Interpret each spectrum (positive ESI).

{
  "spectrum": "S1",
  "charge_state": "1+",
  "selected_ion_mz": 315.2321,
  "msms": {"81.0695": [76, "C6H9+"],"83.0487": [60, "C5H7O+"],"93.0695": [65, "C7H9+"],"95.0853": [106, "C7H11+"],"97.0643": [1000, "C6H9O+"],"105.0694": [67, "C8H9+"],"107.0486": [247, "C7H7O+"],"107.0851": [74, "C8H11+"],"109.0643": [749, "C7H9O+"],"109.1006": [43, "C8H13+"],"119.0848": [75, "C9H11+"],"121.0640": [46, "C8H9O+"],"123.0800": [132, "C8H11O+"],"131.0853": [50, "C10H11+"],"133.1010": [73, "C10H13+"],"145.1008": [124, "C11H13+"],"147.1164": [149, "C11H15+"],"149.0959": [48, "C10H13O+"],"157.1010": [74, "C12H13+"],"159.1164": [105, "C12H15+"],"161.1319": [56, "C12H17+"],"171.1169": [81, "C13H15+"],"173.1323": [104, "C13H17+"],"175.1474": [53, "C13H19+"],"185.1315": [42, "C14H17+"],"187.1479": [52, "C14H19+"],"197.1327": [55, "C15H17+"],"201.1269": [43, "C14H17O+"],"201.1636": [72, "C15H21+"],"213.1632": [76, "C16H21+"],"237.1631": [52, "C18H21+ (loss of C3H10O2)"],"239.1784": [48, "C18H23+ (loss of C3H8O2)"],"253.1940": [69, "C19H25+ (loss of C2H6O2)"],"271.2050": [96, "C19H27O+ (loss of C2H4O)"],"279.2100": [68, "C21H27+ (loss of 2 H2O)"],"315.2332": [42, "C21H31O2+ (precursor)"]}
}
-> Composition C21H31O2+; not identified further. Class: Steroids and steroid derivatives. (p = 1.00). Eluted at 9.4 min.

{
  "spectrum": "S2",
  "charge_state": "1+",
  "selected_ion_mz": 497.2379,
  "msms": {"81.0694": [142, "C6H9+"],"85.0643": [121, "C5H9O+"],"93.0699": [73, "C7H9+"],"95.0851": [335, "C7H11+"],"97.0279": [99, "C5H5O2+"],"99.0437": [98, "C5H7O2+"],"99.0800": [98, "C6H11O+"],"103.0384": [135, "C4H7O3+"],"105.0694": [81, "C8H9+"],"107.0848": [126, "C8H11+"],"109.0280": [221, "C6H5O2+"],"109.1008": [169, "C8H13+"],"111.0804": [65, "C7H11O+"],"119.0849": [134, "C9H11+"],"121.1012": [107, "C9H13+"],"127.0386": [517, "C6H7O3+"],"133.1008": [204, "C10H13+"],"135.1167": [77, "C10H15+"],"137.0967": 77,"145.8838": 48,"147.1166": [127, "C11H15+"],"149.0957": [121, "C10H13O+"],"149.1321": [173, "C11H17+"],"151.1479": [346, "C11H19+"],"163.1476": [126, "C12H19+"],"165.1629": [56, "C12H21+"],"173.1322": [143, "C13H17+"],"175.1479": [975, "C13H19+"],"191.1427": [236, "C13H19O+"],"193.1584": [1000, "C13H21O+"],"209.1536": [166, "C13H21O2+"],"211.1693": [235, "C13H23O2+"],"214.7840": 51,"267.1933": 69,"285.2059": [702, "C16H29O4+"],"453.2086": 57}
}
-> Composition C25H37O10+; not identified further. Another ion of the same compound would help confirm this. (p = 0.94). Eluted at 9.4 min.

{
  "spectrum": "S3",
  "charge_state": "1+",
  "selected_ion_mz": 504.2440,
  "msms": {"163.0753": 12,"191.0713": 26,"201.1275": [75, "C14H17O+"],"205.0860": [98, "C12H13O3+"],"221.1183": 25,"223.0963": [130, "C12H15O4+"],"229.1221": [142, "C15H17O2+"],"233.0808": [107, "C13H13O4+"],"243.1382": 156,"247.1329": [105, "C15H19O3+"],"249.1120": 15,"251.0916": [119, "C13H15O5+"],"261.1485": [1000, "C16H21O3+"],"271.1331": 56,"279.1583": 14,"289.1434": 463}
}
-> Ion C23H38NO11+, likely [M+NH4]+ of C23H34O11; structure open. (p = 0.97). Eluted at 9.4 min.

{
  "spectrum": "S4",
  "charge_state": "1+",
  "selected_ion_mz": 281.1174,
  "msms": {"94.9608": 22,"105.0689": 29,"107.0486": [325, "C7H7O+"],"119.0489": 19,"123.1162": 67,"128.0614": 26,"131.0482": 20,"133.0650": 23,"137.0596": 28,"159.0805": [47, "C11H11O+"],"161.0590": 29,"165.0696": [43, "C13H9+"],"175.0754": 24,"178.0772": [138, "C14H10+•"],"179.0849": 20,"193.1009": [145, "C15H13+ (loss of C3H4O3)"],"202.0773": [155, "C16H10+•"],"203.0851": [352, "C16H11+ (loss of C2H6O3)"],"206.0721": [181, "C15H10O+•"],"207.0797": 28,"208.1328": 109,"219.0804": [61, "C16H11O+ (loss of C2H6O2)"],"220.0880": 73,"221.0710": 37,"221.0959": [1000, "C16H13O+ (loss of C2H4O2)"],"231.0806": [200, "C17H11O+ (loss of CH6O2)"],"234.0675": 91,"238.0640": 19,"238.0973": 24,"248.0843": 32,"249.0908": [206, "C17H13O2+ (loss of CH4O)"],"250.0986": 38,"251.0711": 63,"265.0858": 35,"266.0938": [142, "C17H14O3+•"],"281.1168": [56, "C18H17O3+ (precursor)"]}
}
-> Composition C18H17O3+; not identified further. (p = 1.00). Eluted at 9.4 min.

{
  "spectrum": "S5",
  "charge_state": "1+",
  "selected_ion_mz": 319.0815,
  "msms": {"107.8703": 37,"117.0314": 36,"121.0280": 38,"125.1364": 43,"153.0179": [1000, "C7H5O4+"],"153.0541": [173, "C8H9O3+"],"183.0662": 49,"301.0694": [52, "C16H13O6+ (loss of H2O)"],"302.6717": 37}
}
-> Ion C16H15O7+, likely [M+H]+ of C16H14O7; structure open. (p = 0.99). Eluted at 9.4 min.

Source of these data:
Sample origin: Sorghum bicolor
Instrument: Orbitrap Fusion
Study design: Sorghum root metabolomics in response to colonization by arbuscular mycorrhizal fungi. Two sorghum accessions were inoculated with different mycorrhizal species or a mixture, and compared with non-inoculated roots.
Material: root
Method: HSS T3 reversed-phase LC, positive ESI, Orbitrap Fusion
Strain: accession PI56
Dataset: Sorghum Root Metabolomics
Accession: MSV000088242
